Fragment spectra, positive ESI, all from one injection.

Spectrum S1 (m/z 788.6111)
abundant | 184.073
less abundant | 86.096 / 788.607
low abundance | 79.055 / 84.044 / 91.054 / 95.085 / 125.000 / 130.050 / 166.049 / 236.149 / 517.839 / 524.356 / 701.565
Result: Lipid PC 36:1 (C44H86NO8P, [M+H]+); chains and positions are not fixed. Estimated probability 0.92. Elutes at 9.1 min.
Annotated peaks: 788.607: C44H87NO8P+ precursor; 236.149: C10H22NO5+; 184.073: C5H15NO4P+; 125.000: C2H6O4P+; 86.096: C5H12N+

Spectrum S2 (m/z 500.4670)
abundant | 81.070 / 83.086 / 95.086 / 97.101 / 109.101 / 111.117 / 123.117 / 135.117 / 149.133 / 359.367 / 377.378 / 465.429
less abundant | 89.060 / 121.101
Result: C30H62NO4+; most likely C30H58O4 as [M+NH4]+. No structure assigned. Estimated probability 0.99. Elutes at 10.1 min.
Annotated peaks: 465.429: C30H57O3+; 149.133: C11H17+; 135.117: C10H15+; 123.117: C9H15+; 121.101: C9H13+; 111.117: C8H15+; 109.101: C8H13+; 97.101: C7H13+; 95.086: C7H11+; 83.086: C6H11+; 81.070: C6H9+

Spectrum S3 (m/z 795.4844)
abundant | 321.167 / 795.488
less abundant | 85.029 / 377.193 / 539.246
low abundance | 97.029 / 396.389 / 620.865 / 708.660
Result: Unknown. Elutes at 7.9 min.

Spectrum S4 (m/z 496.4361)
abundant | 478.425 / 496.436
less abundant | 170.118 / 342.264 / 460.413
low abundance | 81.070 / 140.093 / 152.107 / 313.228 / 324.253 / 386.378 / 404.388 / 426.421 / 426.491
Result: Ion formula probably C30H58NO4+. Estimated probability 0.78. Elutes at 6.7 min.
Annotated peaks: 496.436: C30H58NO4+ precursor; 478.425: C30H56NO3+; 460.413: C30H54NO2+; 404.388: C27H50NO+; 386.378: C27H48N+; 342.264: C19H36NO4+; 324.253: C19H34NO3+; 170.118: C9H16NO2+; 152.107: C9H14NO+; 81.070: C6H9+

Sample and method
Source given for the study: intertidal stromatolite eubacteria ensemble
Acquired on: Q Exactive
Study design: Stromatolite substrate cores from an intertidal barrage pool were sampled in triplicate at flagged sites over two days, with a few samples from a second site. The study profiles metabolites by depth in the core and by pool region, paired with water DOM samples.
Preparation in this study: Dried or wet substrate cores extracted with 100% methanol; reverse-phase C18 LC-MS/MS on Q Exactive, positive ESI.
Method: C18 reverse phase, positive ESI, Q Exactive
Time: day 1
Core depth: middle
Material: stromatolite substrate core
Setting: Lower of pool
Extract: methanol (100%)
Data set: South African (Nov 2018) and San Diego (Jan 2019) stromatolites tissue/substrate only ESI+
